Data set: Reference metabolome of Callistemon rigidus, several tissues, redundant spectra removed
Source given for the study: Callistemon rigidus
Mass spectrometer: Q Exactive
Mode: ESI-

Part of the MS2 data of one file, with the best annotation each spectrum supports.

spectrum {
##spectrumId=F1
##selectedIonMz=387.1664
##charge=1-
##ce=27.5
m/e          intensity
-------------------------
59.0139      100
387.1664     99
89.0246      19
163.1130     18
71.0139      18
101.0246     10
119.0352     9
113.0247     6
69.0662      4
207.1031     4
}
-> Ion C18H27O9-, likely [M-H]- of C18H28O9; structure open. Likely class: Fatty Acyls.
Possible structures for C18H28O9 [M-H]- (probability): 12:4+3O fatty acyl hexoside, O=C(O)CC1CCC(=O)C1CC=CCCOC1OC(CO)C(O)C(O)C1O (0.30) | CC=CC(CC1C(=O)CCC1CC(=O)O)OC1OC(CO)C(O)C(O)C1O (0.07) | beta-Glucopyranosyl-11-hydroxyjasmonic acid, CC(C=CCC1C(=O)CCC1CC(=O)O)OC1OC(CO)C(O)C(O)C1O (0.05) | O=C(O)CC1CCC(=O)C1CC=CCCOC1C(CO)OC(O)C(O)C1O (0.04) | CCC=CCC1C(=O)CC(OC2OC(CO)C(O)C(O)C2O)C1CC(=O)O (0.04) | none of these (0.50)
Annotated peaks: 387.1664 = C18H27O9- (precursor) | 207.1031 = C12H15O3- | 163.1130 = C11H15O- | 119.0352 = C4H7O4- | 113.0247 = C5H5O3- | 101.0246 = C4H5O3- | 89.0246 = C3H5O3- | 71.0139 = C3H3O2- | 59.0139 = C2H3O2-

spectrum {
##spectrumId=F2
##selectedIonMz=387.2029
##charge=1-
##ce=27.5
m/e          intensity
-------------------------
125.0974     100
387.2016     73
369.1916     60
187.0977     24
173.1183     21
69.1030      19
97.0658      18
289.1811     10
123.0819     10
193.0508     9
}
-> Ion C19H31O8-, likely [M-H]- of C19H32O8; structure open.
Possible structures for C19H32O8 [M-H]- (probability): 9-(8-carboxyoctanoyloxymethoxy)-9-oxononanoic acid, O=C(O)CCCCCCCC(=O)OCOC(=O)CCCCCCCC(=O)O (0.11) | none of these (0.89)
Annotated peaks: 387.2016 = C19H31O8- (precursor) | 369.1916 = C19H29O7- (H2O lost) | 289.1811 = C18H25O3- (CH6O5 lost) | 193.0508 = C10H9O4- | 187.0977 = C9H15O4- | 173.1183 = C9H17O3- | 125.0974 = C8H13O- | 123.0819 = C8H11O- | 97.0658 = C6H9O-

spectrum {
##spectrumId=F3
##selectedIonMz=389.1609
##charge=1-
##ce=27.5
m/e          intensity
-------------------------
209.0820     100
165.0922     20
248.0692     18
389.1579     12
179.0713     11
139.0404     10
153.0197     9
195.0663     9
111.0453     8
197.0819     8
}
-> The ion is C21H25O7-.
Annotated peaks: 389.1579 = C21H25O7- (precursor) | 248.0692 = C13H12O5-• | 209.0820 = C11H13O4- | 197.0819 = C10H13O4- | 195.0663 = C10H11O4- | 179.0713 = C10H11O3- | 165.0922 = C10H13O2- | 153.0197 = C7H5O4- | 139.0404 = C7H7O3- | 111.0453 = C6H7O2-

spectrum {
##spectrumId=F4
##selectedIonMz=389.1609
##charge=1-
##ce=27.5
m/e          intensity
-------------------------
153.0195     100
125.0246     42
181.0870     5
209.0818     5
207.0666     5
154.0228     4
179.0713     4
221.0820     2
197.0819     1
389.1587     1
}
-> Tentative composition C21H25O7-.
Annotated peaks: 389.1587 = C21H25O7- (precursor) | 209.0818 = C11H13O4- | 207.0666 = C11H11O4- | 181.0870 = C10H13O3- | 153.0195 = C7H5O4- | 125.0246 = C6H5O3-

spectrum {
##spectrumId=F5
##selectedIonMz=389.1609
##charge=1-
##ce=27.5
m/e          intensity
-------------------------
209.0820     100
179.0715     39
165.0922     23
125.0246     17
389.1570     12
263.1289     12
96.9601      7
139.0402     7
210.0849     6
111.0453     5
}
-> The ion is C21H25O7-.
Annotated peaks: 389.1570 = C21H25O7- (precursor) | 263.1289 = C15H19O4- | 209.0820 = C11H13O4- | 179.0715 = C10H11O3- | 165.0922 = C10H13O2- | 139.0402 = C7H7O3- | 125.0246 = C6H5O3- | 111.0453 = C6H7O2-

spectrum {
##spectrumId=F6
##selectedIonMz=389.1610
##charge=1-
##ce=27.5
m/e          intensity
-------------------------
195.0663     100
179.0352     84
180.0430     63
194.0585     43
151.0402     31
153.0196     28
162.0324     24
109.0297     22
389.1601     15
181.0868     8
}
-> The ion is C21H25O7-.
Annotated peaks: 389.1601 = C21H25O7- (precursor) | 195.0663 = C10H11O4- | 194.0585 = C10H10O4-• | 181.0868 = C10H13O3- | 180.0430 = C9H8O4-• | 179.0352 = C9H7O4- | 162.0324 = C9H6O3-• | 153.0196 = C7H5O4- | 151.0402 = C8H7O3- | 109.0297 = C6H5O2-

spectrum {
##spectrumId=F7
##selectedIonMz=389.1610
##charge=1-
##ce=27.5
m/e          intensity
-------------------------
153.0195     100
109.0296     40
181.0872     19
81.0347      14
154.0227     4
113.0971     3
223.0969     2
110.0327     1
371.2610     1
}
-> Tentative composition C21H25O7-.
Annotated peaks: 181.0872 = C10H13O3- | 153.0195 = C7H5O4- | 109.0296 = C6H5O2- | 81.0347 = C5H5O-

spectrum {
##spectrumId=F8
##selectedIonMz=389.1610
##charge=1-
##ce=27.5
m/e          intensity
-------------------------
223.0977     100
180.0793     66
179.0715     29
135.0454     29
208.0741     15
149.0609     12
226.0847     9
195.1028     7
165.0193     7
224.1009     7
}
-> The ion is C21H25O7-.
Annotated peaks: 223.0977 = C12H15O4- | 208.0741 = C11H12O4-• | 195.1028 = C11H15O3- | 180.0793 = C10H12O3-• | 179.0715 = C10H11O3- | 165.0193 = C8H5O4- | 149.0609 = C9H9O2- | 135.0454 = C8H7O2-

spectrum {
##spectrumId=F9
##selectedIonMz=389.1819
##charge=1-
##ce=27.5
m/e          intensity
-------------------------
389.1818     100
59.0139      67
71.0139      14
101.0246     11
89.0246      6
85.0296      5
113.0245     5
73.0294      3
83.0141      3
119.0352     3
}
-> Ion C18H29O9-, likely [M-H]- of C18H30O9; structure open. Likely class: Prenol lipids.
Annotated peaks: 389.1818 = C18H29O9- (precursor) | 119.0352 = C4H7O4- | 113.0245 = C5H5O3- | 101.0246 = C4H5O3- | 89.0246 = C3H5O3- | 85.0296 = C4H5O2- | 83.0141 = C4H3O2- | 73.0294 = C3H5O2- | 71.0139 = C3H3O2- | 59.0139 = C2H3O2-

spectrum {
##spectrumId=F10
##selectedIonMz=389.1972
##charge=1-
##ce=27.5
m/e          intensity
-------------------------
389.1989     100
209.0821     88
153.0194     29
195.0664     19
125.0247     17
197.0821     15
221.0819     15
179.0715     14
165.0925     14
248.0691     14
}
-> Ion C22H29O6-, likely [M-H]- of C22H30O6; structure open.
Annotated peaks: 389.1989 = C22H29O6- (precursor) | 248.0691 = C13H12O5-• | 221.0819 = C12H13O4- | 209.0821 = C11H13O4- | 197.0821 = C10H13O4- | 195.0664 = C10H11O4- | 179.0715 = C10H11O3- | 165.0925 = C10H13O2- | 153.0194 = C7H5O4- | 125.0247 = C6H5O3-

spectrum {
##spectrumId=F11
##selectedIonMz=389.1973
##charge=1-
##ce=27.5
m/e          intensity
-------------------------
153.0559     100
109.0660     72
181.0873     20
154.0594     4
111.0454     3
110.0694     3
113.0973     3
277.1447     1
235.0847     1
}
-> Ion C22H29O6-, likely [M-H]- of C22H30O6; structure open.
Annotated peaks: 181.0873 = C10H13O3- | 153.0559 = C8H9O3- | 109.0660 = C7H9O-

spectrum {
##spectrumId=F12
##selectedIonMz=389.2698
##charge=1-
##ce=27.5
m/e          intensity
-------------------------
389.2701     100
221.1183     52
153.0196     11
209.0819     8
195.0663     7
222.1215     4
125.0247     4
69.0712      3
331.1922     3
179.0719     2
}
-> Ion C24H37O4-, likely [M-H]- of C24H38O4; structure open.
Possible structures for C24H38O4 [M-H]- (probability): Garcinielliptone o, COC(=O)C1(CC=C(C)C)CC(CC=C(C)C)C(C)(C)C(C(=O)C(C)C)C1=O (0.15) | CCCCCCCCCC(=O)C1C(=O)C(C)(C)C(=O)C(C)(CC=C(C)C)C1=O (0.04) | none of these (0.81)
Annotated peaks: 389.2701 = C24H37O4- (precursor) | 331.1922 = C20H27O4- (C4H10 lost) | 221.1183 = C13H17O3- | 209.0819 = C11H13O4- | 195.0663 = C10H11O4- | 179.0719 = C10H11O3- | 153.0196 = C7H5O4- | 125.0247 = C6H5O3- | 69.0712 = C5H9-
